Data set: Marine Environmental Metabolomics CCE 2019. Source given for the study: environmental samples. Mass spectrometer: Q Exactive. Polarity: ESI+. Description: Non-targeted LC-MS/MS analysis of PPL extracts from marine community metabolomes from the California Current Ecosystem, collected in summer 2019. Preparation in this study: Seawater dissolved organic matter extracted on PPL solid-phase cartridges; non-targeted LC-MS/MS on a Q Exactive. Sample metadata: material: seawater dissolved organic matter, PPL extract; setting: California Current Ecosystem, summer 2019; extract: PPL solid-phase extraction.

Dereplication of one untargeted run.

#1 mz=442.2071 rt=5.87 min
283.1334;33% <C18H19O3+ loss of C3H13NO6>,287.1282;32%,301.1436;40% <C18H21O4+ loss of C3H11NO5>,315.1228;34% <C18H19O5+ loss of C3H13NO4>,315.1595;35% <C19H23O4+ loss of C2H9NO5>,329.1389;49% <C19H21O5+ loss of C2H11NO4>,
333.1335;32% <C18H21O6+ loss of C3H11NO3>,343.1542;43% <C20H23O5+ loss of CH9NO4>,347.1495;50% <C19H23O6+ loss of C2H9NO3>,361.1650;66% <C20H25O6+ loss of CH7NO3>,365.1620;29%,371.1471;29%,
375.1453;37% <C20H23O7+ loss of CH9NO2>,379.1783;46%,389.1595;67% <C21H25O7+ loss of 2 H2O + NH3>,407.1303;30%,407.1699;100% <C21H27O8+ loss of H2O + NH3>,425.1876;41%
Annotation: C21H32NO9+; most likely C21H28O9 as [M+NH4]+. No structure assigned. Confidence 0.98.

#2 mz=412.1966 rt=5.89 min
243.1379;18% <C16H19O2+ loss of C4H11NO6>,257.1171;19%,271.1331;28% <C17H19O3+ loss of C3H11NO5>,285.1488;25% <C18H21O3+ loss of C2H9NO5>,289.1440;19% <C17H21O4+ loss of C3H9NO4>,299.1282;26% <C18H19O4+ loss of C2H11NO4>,
303.1594;25% <C18H23O4+ loss of C2H7NO4>,313.1436;37% <C19H21O4+ loss of CH9NO4>,317.1388;35% <C18H21O5+ loss of C2H9NO3>,331.1542;63% <C19H23O5+ loss of CH7NO3>,335.1494;19% <C18H23O6+ loss of C2H7NO2>,345.1336;24% <C19H21O6+ loss of CH9NO2>,
349.1650;39% <C19H25O6+ loss of CH5NO2>,359.1490;56% <C20H23O6+ loss of 2 H2O + NH3>,363.1445;23% <C19H23O7+ loss of CH7NO>,377.1213;20%,377.1599;100% <C20H25O7+ loss of H2O + NH3>,395.1707;58% <C20H27O8+ loss of NH3>
Annotation: C20H30NO8+; most likely C20H26O8 as [M+NH4]+. No structure assigned. Confidence 0.95.

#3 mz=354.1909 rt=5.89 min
95.0861;20% <C7H11+>,203.1068;20% <C13H15O2+ loss of C5H13NO4>,231.1380;20% <C15H19O2+ loss of C3H9NO4>,245.1538;21% <C16H21O2+ loss of C2H7NO4>,255.1382;20% <C17H19O2+ loss of CH9NO4>,259.1331;18% <C16H19O3+ loss of C2H9NO3>,
273.1486;44% <C17H21O3+ loss of CH7NO3>,291.1230;24% <C16H19O5+ loss of C2H9NO>,291.1592;39% <C17H23O4+ loss of CH5NO2>,294.1703;27% <C16H24NO4+ loss of C2H4O2>,301.1435;43% <C18H21O4+ loss of 2 H2O + NH3>,319.1173;30%,
319.1543;100% <C18H23O5+ loss of H2O + NH3>,322.1288;19%,336.1457;18%,337.1278;35%,337.1649;88% <C18H25O6+ loss of NH3>,354.1922;63% <precursor>
Annotation: Composition C18H28NO6+; not identified further. Confidence 1.00.

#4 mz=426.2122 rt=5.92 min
99.0446;27% <C5H7O2+>,120.0811;63%,285.1488;33% <C18H21O3+ loss of C3H11NO5>,299.1647;32% <C19H23O3+ loss of C2H9NO5>,313.1439;33% <C19H21O4+ loss of C2H11NO4>,317.1384;26% <C18H21O5+ loss of C3H11NO3>,
327.1596;43% <C20H23O4+ loss of CH9NO4>,331.1176;33% <C18H19O6+ loss of C3H13NO2>,331.1547;34% <C19H23O5+ loss of C2H9NO3>,345.1331;39% <C19H21O6+ loss of C2H11NO2>,345.1703;63% <C20H25O5+ loss of CH7NO3>,363.1435;43%,
363.1813;35% <C20H27O6+ loss of CH5NO2>,373.1653;67% <C21H25O6+ loss of 2 H2O + NH3>,391.1371;52%,391.1760;100% <C21H27O7+ loss of H2O + NH3>,409.1484;50%,409.1881;39%
Annotation: Composition C21H32NO8+; not identified further. Confidence 0.99.

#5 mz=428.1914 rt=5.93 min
245.1169;32% <C15H17O3+ loss of C5H13NO6>,273.1126;31%,287.1281;38% <C17H19O4+ loss of C3H11NO5>,301.1435;32% <C18H21O4+ loss of C2H9NO5>,315.1229;42% <C18H19O5+ loss of C2H11NO4>,329.1385;33% <C19H21O5+ loss of CH9NO4>,
333.1333;49% <C18H21O6+ loss of C2H9NO3>,347.1490;65% <C19H23O6+ loss of CH7NO3>,347.1862;31%,351.1435;33%,361.1281;36% <C19H21O7+ loss of CH9NO2>,365.1601;57% <C19H25O7+ loss of CH5NO2>,
375.1429;54%,375.1815;49%,379.1385;46% <C19H23O8+ loss of CH7NO>,393.1541;100% <C20H25O8+ loss of H2O + NH3>,393.1931;36%,411.1630;50%
Annotation: C20H30NO9+; most likely C20H26O9 as [M+NH4]+. No structure assigned. Confidence 0.98.

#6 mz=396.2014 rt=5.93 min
241.1225;19%,255.1379;23% <C17H19O2+ loss of C3H11NO5>,269.1541;23% <C18H21O2+ loss of C2H9NO5>,273.1129;19%,283.1336;21% <C18H19O3+ loss of C2H11NO4>,297.1490;38% <C19H21O3+ loss of CH9NO4>,
301.1079;20% <C17H17O5+ loss of C3H13NO2>,301.1440;30% <C18H21O4+ loss of C2H9NO3>,315.1233;26% <C18H19O5+ loss of C2H11NO2>,315.1598;56% <C19H23O4+ loss of CH7NO3>,325.1434;22% <C20H21O4+ loss of H9NO3>,333.1335;36% <C18H21O6+ loss of C2H9NO>,
333.1708;36% <C19H25O5+ loss of CH5NO2>,343.1547;66% <C20H23O5+ loss of 2 H2O + NH3>,361.1277;47%,361.1656;100% <C20H25O6+ loss of H2O + NH3>,379.1378;44%,379.1766;69% <C20H27O7+ loss of NH3>
Annotation: C20H30NO7+; most likely C20H26O7 as [M+NH4]+. No structure assigned. Confidence 0.96.

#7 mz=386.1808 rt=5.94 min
203.1068;24% <C13H15O2+ loss of C5H13NO6>,231.1017;28%,245.1172;34% <C15H17O3+ loss of C3H11NO5>,259.1336;26% <C16H19O3+ loss of C2H9NO5>,273.1129;30% <C16H17O4+ loss of C2H11NO4>,277.1440;31% <C16H21O4+ loss of C2H7NO4>,
287.1285;28% <C17H19O4+ loss of CH9NO4>,291.1232;44% <C16H19O5+ loss of C2H9NO3>,305.1389;57% <C17H21O5+ loss of CH7NO3>,309.1338;24% <C16H21O6+ loss of C2H7NO2>,319.1181;33% <C17H19O6+ loss of CH9NO2>,323.1496;49% <C17H23O6+ loss of CH5NO2>,
333.1338;47% <C18H21O6+ loss of 2 H2O + NH3>,333.1705;35%,337.1287;35% <C17H21O7+ loss of CH7NO>,351.1441;100% <C18H23O7+ loss of H2O + NH3>,351.1814;35%,369.1548;47% <C18H25O8+ loss of NH3>
Annotation: C18H28NO8+; most likely C18H24O8 as [M+NH4]+. No structure assigned. Confidence 0.98.

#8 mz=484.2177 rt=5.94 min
107.0860;27% <C8H11+>,121.0651;26% <C8H9O+>,283.1330;30%,311.1279;26%,325.1438;32% <C20H21O4+ loss of C3H13NO6>,329.1390;31%,
343.1544;36% <C20H23O5+ loss of C3H11NO5>,371.1484;42%,385.1643;46% <C22H25O6+ loss of CH9NO4>,389.1607;37% <C21H25O7+ loss of C2H9NO3>,403.1766;61% <C22H27O7+ loss of CH7NO3>,413.1532;33%,
417.1553;47% <C22H25O8+ loss of CH9NO2>,421.1962;29% <C18H31NO10+•>,431.1669;69%,435.1711;27%,449.1826;100% <C23H29O9+ loss of H2O + NH3>,467.1957;47%
Annotation: Composition C23H34NO10+; not identified further. Confidence 1.00.

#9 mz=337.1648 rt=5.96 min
93.0704;76% <C7H9+>,107.0859;56% <C8H11+>,119.0859;39% <C9H11+>,135.1170;57% <C10H15+>,171.1172;42% <C13H15+ loss of C5H10O6>,203.1069;40% <C13H15O2+ loss of C5H10O4>,
213.1273;41% <C15H17O+ loss of C3H8O5>,217.1221;44% <C14H17O2+ loss of C4H8O4>,231.1012;44% <C14H15O3+ loss of C4H10O3>,231.1374;49%,245.1535;44% <C16H21O2+ loss of C2H4O4>,255.1379;41% <C17H19O2+ loss of CH6O4>,
259.1336;49% <C16H19O3+ loss of C2H6O3>,273.1490;82% <C17H21O3+ loss of CH2O2 + H2O>,291.1597;46% <C17H23O4+ loss of CH2O2>,301.1437;63% <C18H21O4+ loss of 2 H2O>,319.1548;100% <C18H23O5+ loss of H2O>,337.1663;74% <precursor>
Annotation: Composition C18H25O6+; not identified further. Confidence 1.00.

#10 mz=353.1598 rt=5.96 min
119.0859;55% <C9H11+>,159.1170;51% <C12H15+ loss of C6H10O7>,173.0963;66% <C12H13O+ loss of C6H12O6>,187.1117;67% <C13H15O+ loss of C5H10O6>,201.0912;50% <C13H13O2+ loss of C5H12O5>,215.1068;63% <C14H15O2+ loss of C4H10O5>,
229.1224;81% <C15H17O2+ loss of C3H8O5>,233.1167;54%,243.1380;57% <C16H19O2+ loss of C2H6O5>,247.1326;54% <C15H19O3+ loss of C3H6O4>,257.1173;67% <C16H17O3+ loss of C2H8O4>,271.1331;62% <C17H19O3+ loss of CH6O4>,
275.1280;76% <C16H19O4+ loss of C2H6O3>,289.1439;91% <C17H21O4+ loss of CH2O2 + H2O>,307.1544;60% <C17H23O5+ loss of CH2O2>,317.1386;75% <C18H21O5+ loss of 2 H2O>,335.1498;100% <C18H23O6+ loss of H2O>,353.1588;87% <precursor>
Annotation: Composition C18H25O7+; not identified further. Confidence 1.00.

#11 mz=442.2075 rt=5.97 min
283.1331;34% <C18H19O3+ loss of C3H13NO6>,301.1437;45% <C18H21O4+ loss of C3H11NO5>,315.1599;35% <C19H23O4+ loss of C2H9NO5>,329.1390;60% <C19H21O5+ loss of C2H11NO4>,333.1335;34% <C18H21O6+ loss of C3H11NO3>,343.1547;50% <C20H23O5+ loss of CH9NO4>,
347.1497;63% <C19H23O6+ loss of C2H9NO3>,357.1336;33% <C20H21O6+ loss of CH11NO3>,361.1653;76% <C20H25O6+ loss of CH7NO3>,365.1603;37% <C19H25O7+ loss of C2H7NO2>,375.1447;52% <C20H23O7+ loss of CH9NO2>,379.1379;36%,
379.1769;35% <C20H27O7+ loss of CH5NO2>,389.1581;82%,393.1577;44%,407.1305;36%,407.1709;100% <C21H27O8+ loss of H2O + NH3>,425.1865;57%
Annotation: C21H32NO9+; most likely C21H28O9 as [M+NH4]+. No structure assigned. Confidence 0.93.

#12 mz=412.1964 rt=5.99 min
243.1385;19% <C16H19O2+ loss of C4H11NO6>,271.1332;24% <C17H19O3+ loss of C3H11NO5>,285.1487;28% <C18H21O3+ loss of C2H9NO5>,289.1436;23% <C17H21O4+ loss of C3H9NO4>,299.1281;27% <C18H19O4+ loss of C2H11NO4>,303.1592;27% <C18H23O4+ loss of C2H7NO4>,
313.1434;33% <C19H21O4+ loss of CH9NO4>,317.1385;37% <C18H21O5+ loss of C2H9NO3>,331.1540;59% <C19H23O5+ loss of CH7NO3>,335.1491;25% <C18H23O6+ loss of C2H7NO2>,341.1380;17%,345.1332;19% <C19H21O6+ loss of CH9NO2>,
349.1648;43% <C19H25O6+ loss of CH5NO2>,359.1488;61% <C20H23O6+ loss of 2 H2O + NH3>,363.1443;22% <C19H23O7+ loss of CH7NO>,377.1594;100% <C20H25O7+ loss of H2O + NH3>,395.1717;72% <C20H27O8+ loss of NH3>,412.1977;18% <precursor>
Annotation: C20H30NO8+; most likely C20H26O8 as [M+NH4]+. No structure assigned. Confidence 0.98.
